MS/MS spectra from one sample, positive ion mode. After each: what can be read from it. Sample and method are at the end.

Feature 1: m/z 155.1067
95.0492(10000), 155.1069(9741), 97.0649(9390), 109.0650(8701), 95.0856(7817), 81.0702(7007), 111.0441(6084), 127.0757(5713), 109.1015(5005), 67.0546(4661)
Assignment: Likely formula C9H14O2 ([M+H]+, ion C9H15O2+). Elutes at 0.8 min.

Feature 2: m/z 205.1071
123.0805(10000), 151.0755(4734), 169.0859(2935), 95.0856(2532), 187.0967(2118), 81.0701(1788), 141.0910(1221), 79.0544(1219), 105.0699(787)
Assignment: Fragment formulas: 187.0967 C9H15O4+, 169.0859 C9H13O3+, 151.0755 C9H11O2+, 123.0805 C8H11O+, 95.0856 C7H11+, 81.0701 C6H9+. Likely formula C9H16O5 ([M+H]+, ion C9H17O5+). Elutes at 1.5 min.
Ranked candidates for C9H16O5 [M+H]+: 4-hydroxynonanedioic acid, O=C(O)CCCCC(O)CCC(=O)O 15%; 3-hydroxynonanedioic acid, O=C(O)CCCCCC(O)CC(=O)O (in silico) 8%; 2-hydroxynonanedioic acid, O=C(O)CCCCCCC(O)C(=O)O 7%; none of these 70%

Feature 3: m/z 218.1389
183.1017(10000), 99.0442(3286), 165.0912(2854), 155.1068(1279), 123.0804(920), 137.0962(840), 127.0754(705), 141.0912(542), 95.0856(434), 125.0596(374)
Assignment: Peaks explained: 183.1017 C10H15O3+, 99.0442 C5H7O2+. Likely formula C10H16O4 ([M+NH4]+, ion C10H20NO4+). Elutes at 1.5 min.
Ranked candidates for C10H16O4 [M+NH4]+: 6,9-dioxo-decanoic acid, CC(=O)CCC(=O)CCCCC(=O)O 22%; none of these 78%

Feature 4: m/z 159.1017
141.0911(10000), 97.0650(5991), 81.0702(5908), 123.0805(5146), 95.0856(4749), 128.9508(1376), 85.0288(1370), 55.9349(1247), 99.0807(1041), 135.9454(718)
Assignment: Assigned ions: 141.0911 C8H13O2+, 123.0805 C8H11O+, 97.0650 C6H9O+, 95.0856 C7H11+, 85.0288 C4H5O2+, 81.0702 C6H9+. Likely formula C8H14O3 ([M+H]+, ion C8H15O3+). Elutes at 1.2 min.

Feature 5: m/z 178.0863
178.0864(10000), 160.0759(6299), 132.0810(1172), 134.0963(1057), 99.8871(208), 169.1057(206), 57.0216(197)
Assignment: Peaks explained: 160.0759 C10H10NO+, 134.0963 C9H12N+, 132.0810 C9H10N+. Likely formula C10H11NO2 ([M+H]+, ion C10H12NO2+). Elutes at 1.6 min.
Ranked candidates for C10H11NO2 [M+H]+: CN1CC23CC1C=CC2=CC(=O)O3 6%; 3-(methylaminomethyl)-3H-2-benzofuran-1-one, CNCC1OC(=O)c2ccccc21 6%; none of these 88%

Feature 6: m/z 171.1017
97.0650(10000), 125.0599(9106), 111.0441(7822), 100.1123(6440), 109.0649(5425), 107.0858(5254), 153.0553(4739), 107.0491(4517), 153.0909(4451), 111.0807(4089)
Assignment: Main product ions: 125.0599 C7H9O2+, 111.0441 C6H7O2+, 109.0649 C7H9O+, 97.0650 C6H9O+. Likely formula C9H14O3 ([M+H]+, ion C9H15O3+). Elutes at 0.9 min.

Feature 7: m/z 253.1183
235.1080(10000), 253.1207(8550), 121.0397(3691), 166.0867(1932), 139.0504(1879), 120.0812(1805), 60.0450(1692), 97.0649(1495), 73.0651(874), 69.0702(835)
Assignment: No confident match or formula. Elutes at 0.6 min.

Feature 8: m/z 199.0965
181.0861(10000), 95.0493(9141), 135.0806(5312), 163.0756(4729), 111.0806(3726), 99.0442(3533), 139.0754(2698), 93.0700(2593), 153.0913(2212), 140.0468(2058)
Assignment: Ion formula C10H15O4+; adduct and structure open. Elutes at 1.8 min.

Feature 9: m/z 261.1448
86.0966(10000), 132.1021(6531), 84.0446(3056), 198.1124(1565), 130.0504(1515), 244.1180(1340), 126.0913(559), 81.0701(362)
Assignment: C11H20N2O5, seen as [M+H]+. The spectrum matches gamma-Glutamylleucine, NC(CCC(O)=NC(CC(C)C)C(=O)O)C(=O)O (MSI level 2). No standard was run, so an isomer is possible. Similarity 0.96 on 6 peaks. Elutes at 0.9 min.

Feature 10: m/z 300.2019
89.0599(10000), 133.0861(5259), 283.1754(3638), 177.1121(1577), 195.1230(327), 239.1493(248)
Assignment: Best structure, with high confidence: Hexaethylene glycol, OCCOCCOCCOCCOCCOCCO (C12H26O7, [M+NH4]+). Likely class: Organooxygen compounds. Elutes at 1.6 min.
Ranked candidates for C12H26O7 [M+NH4]+: Hexaethylene glycol, OCCOCCOCCOCCOCCOCCO 95%; none of these 5%

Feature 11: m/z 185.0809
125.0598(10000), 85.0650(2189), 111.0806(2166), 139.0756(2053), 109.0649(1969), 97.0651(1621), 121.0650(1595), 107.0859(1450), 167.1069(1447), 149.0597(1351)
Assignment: Likely formula C9H12O4 ([M+H]+, ion C9H13O4+). Elutes at 1.0 min.

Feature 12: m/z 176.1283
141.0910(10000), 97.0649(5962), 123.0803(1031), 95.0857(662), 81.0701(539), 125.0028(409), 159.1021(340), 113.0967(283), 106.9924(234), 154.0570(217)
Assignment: Main product ions: 141.0910 C8H13O2+, 123.0803 C8H11O+, 97.0649 C6H9O+. Likely formula C8H14O3 ([M+NH4]+, ion C8H18NO3+). Elutes at 1.0 min.

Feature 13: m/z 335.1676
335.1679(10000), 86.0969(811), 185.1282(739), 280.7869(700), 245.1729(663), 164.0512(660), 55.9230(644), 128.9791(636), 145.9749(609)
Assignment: Unassigned. Elutes at 0.6 min.

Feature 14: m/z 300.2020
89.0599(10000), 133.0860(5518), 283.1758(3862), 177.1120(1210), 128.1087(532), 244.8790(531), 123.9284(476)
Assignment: Best structure, with high confidence: Hexaethylene glycol, OCCOCCOCCOCCOCCOCCO (C12H26O7, [M+NH4]+). Elutes at 1.1 min.
Ranked candidates for C12H26O7 [M+NH4]+: Hexaethylene glycol, OCCOCCOCCOCCOCCOCCO 93%; none of these 7%

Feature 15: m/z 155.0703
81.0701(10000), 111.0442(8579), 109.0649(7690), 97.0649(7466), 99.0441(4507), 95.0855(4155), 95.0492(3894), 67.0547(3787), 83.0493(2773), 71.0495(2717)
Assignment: Peaks explained: 111.0442 C6H7O2+, 109.0649 C7H9O+, 97.0649 C6H9O+, 81.0701 C6H9+. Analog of 2-(hydroxymethyl)benzoic acid (O=C(O)c1ccccc1CO); mass difference +2.0157, +H2. 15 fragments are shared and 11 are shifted. So [M+H]+ of C8H10O3. Reads as two more hydrogens (a reduced form). Treat the relationship as a lead only. Elutes at 1.3 min.

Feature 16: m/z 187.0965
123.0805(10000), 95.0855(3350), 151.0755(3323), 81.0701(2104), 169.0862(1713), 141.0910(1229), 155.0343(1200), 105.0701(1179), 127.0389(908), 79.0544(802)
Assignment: Likely formula C9H14O4 ([M+H]+, ion C9H15O4+). Elutes at 1.3 min.
Ranked candidates for C9H14O4 [M+H]+: 3-(7-oxooxepan-2-yl)propanoic acid, O=C(O)CCC1CCCCC(=O)O1 6%; none of these 94%

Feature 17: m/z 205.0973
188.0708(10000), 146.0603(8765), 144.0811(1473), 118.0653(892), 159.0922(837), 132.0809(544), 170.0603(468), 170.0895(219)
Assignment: Losses: H3N (ammonia) to 188.0708, CH2O2 (formic acid (or H2O + CO)) to 159.0922. Characteristic ions: 159.0922 tryptophan immonium. Neutral formula C11H12N2O2 ([M+H]+); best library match Tryptophan, SMILES NC(Cc1c[nH]c2ccccc12)C(=O)O. Could also be O=C(O)CNCc1c[nH]c2ccccc12. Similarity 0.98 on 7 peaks. Elutes at 0.8 min.

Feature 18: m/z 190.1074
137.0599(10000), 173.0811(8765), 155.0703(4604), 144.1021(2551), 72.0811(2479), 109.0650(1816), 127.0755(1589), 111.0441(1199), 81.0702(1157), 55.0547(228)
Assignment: Main product ions: 173.0811 C8H13O4+, 155.0703 C8H11O3+, 137.0599 C8H9O2+, 127.0755 C7H11O2+, 111.0441 C6H7O2+, 109.0650 C7H9O+. Ion formula C8H16NO4+; adduct and structure open. Elutes at 1.3 min.

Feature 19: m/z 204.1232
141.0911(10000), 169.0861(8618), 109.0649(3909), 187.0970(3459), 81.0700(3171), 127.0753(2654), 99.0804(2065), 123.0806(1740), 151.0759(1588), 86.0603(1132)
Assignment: Ion formula C9H18NO4+; adduct and structure open. Elutes at 0.6 min.

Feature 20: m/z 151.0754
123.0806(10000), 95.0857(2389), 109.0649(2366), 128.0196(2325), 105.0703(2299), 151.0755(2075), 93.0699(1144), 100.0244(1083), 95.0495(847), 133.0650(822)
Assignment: Ion formula C9H11O2+; adduct and structure open. Elutes at 1.3 min.

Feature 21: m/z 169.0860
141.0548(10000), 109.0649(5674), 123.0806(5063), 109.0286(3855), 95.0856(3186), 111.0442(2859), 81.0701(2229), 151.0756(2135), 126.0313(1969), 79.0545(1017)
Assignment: Ion formula C9H13O3+; adduct and structure open. Possibly formed in the source. Elutes at 1.5 min.

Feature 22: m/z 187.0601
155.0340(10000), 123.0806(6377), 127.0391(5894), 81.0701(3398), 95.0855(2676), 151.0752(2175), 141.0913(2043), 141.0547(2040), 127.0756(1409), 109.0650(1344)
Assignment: Likely formula C8H10O5 ([M+H]+, ion C8H11O5+). Elutes at 1.6 min.
Ranked candidates for C8H10O5 [M+H]+: methyl 2-(3-methoxy-5-oxo-2H-furan-2-yl)acetate, COC(=O)CC1OC(=O)C=C1OC 18%; none of these 82%

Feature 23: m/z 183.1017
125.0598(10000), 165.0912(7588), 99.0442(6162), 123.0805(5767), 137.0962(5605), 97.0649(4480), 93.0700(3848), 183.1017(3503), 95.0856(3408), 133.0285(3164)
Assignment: Fragments: 165.0912 C10H13O2+, 125.0598 C7H9O2+, 123.0805 C8H11O+, 99.0442 C5H7O2+. Ion formula C10H15O3+; adduct and structure open. Elutes at 1.5 min.

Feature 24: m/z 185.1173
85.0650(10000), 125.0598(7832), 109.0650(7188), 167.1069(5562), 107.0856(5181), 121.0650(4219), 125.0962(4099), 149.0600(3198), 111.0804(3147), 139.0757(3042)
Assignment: Likely formula C10H16O3 ([M+H]+, ion C10H17O3+). Elutes at 1.0 min.

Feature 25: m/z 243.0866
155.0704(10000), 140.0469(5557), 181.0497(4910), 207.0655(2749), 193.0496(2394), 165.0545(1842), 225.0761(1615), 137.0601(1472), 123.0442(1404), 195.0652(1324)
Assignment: Likely formula C11H14O6 ([M+H]+, ion C11H15O6+). Elutes at 1.2 min.
Ranked candidates for C11H14O6 [M+H]+: 2,3-dihydroxy-1-(4-hydroxy-3,5-dimethoxyphenyl)propan-1-one, COc1cc(C(=O)C(O)CO)cc(OC)c1O 48%; methyl 2-hydroxy-2-(4-hydroxy-3,5-dimethoxyphenyl)acetate, COC(=O)C(O)c1cc(OC)c(O)c(OC)c1 4%; none of these 48%

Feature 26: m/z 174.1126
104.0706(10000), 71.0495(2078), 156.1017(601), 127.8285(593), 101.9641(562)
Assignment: Fragment formulas: 156.1017 C8H14NO2+, 104.0706 C4H10NO2+, 71.0495 C4H7O+. Likely formula C8H15NO3 ([M+H]+, ion C8H16NO3+). Likely class: Carboxylic acids and derivatives. Elutes at 1.8 min.

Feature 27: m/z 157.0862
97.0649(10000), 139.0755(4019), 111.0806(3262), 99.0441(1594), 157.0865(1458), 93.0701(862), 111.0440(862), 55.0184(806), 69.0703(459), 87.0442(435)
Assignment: Likely formula C8H12O3 ([M+H]+, ion C8H13O3+). Elutes at 0.7 min.
Ranked candidates for C8H12O3 [M+H]+: 6-(2-oxopropyl)oxan-2-one, CC(=O)CC1CCCC(=O)O1 14%; 5-butanoyloxolan-2-one, CCCC(=O)C1CCC(=O)O1 8%; 3-(3-oxobutyl)oxolan-2-one, CC(=O)CCC1CCOC1=O 4%; none of these 74%

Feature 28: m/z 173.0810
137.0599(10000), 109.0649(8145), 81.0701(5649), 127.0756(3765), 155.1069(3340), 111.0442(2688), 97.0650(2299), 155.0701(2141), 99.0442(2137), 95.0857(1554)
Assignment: Ion formula C8H13O4+; adduct and structure open. Elutes at 1.1 min.

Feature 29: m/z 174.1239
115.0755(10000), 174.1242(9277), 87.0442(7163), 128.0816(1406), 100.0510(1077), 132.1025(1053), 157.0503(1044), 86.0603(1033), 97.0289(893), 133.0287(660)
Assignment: Peaks explained: 115.0755 C6H11O2+, 87.0442 C4H7O2+. Likely formula C7H15N3O2 ([M+H]+, ion C7H16N3O2+). Likely class: Carboxylic acids and derivatives. Elutes at 0.6 min.
Ranked candidates for C7H15N3O2 [M+H]+: ethyl 4-(diaminomethylideneamino)butanoate, CCOC(=O)CCCNC(=N)N (in silico) 17%; none of these 83%

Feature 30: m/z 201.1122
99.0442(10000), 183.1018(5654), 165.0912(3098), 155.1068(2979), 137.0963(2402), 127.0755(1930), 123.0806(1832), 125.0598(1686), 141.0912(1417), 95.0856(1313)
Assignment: Likely formula C10H16O4 ([M+H]+, ion C10H17O4+). Elutes at 1.5 min.
Ranked candidates for C10H16O4 [M+H]+: 6,9-dioxo-decanoic acid, CC(=O)CCC(=O)CCCCC(=O)O 31%; none of these 69%

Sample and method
Organism: Homo sapiens
Acquired on: Q Exactive
Study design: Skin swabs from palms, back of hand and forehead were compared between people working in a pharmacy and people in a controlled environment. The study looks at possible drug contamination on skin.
Material: skin swab
Data set: Pharm vs Control Skin study
MassIVE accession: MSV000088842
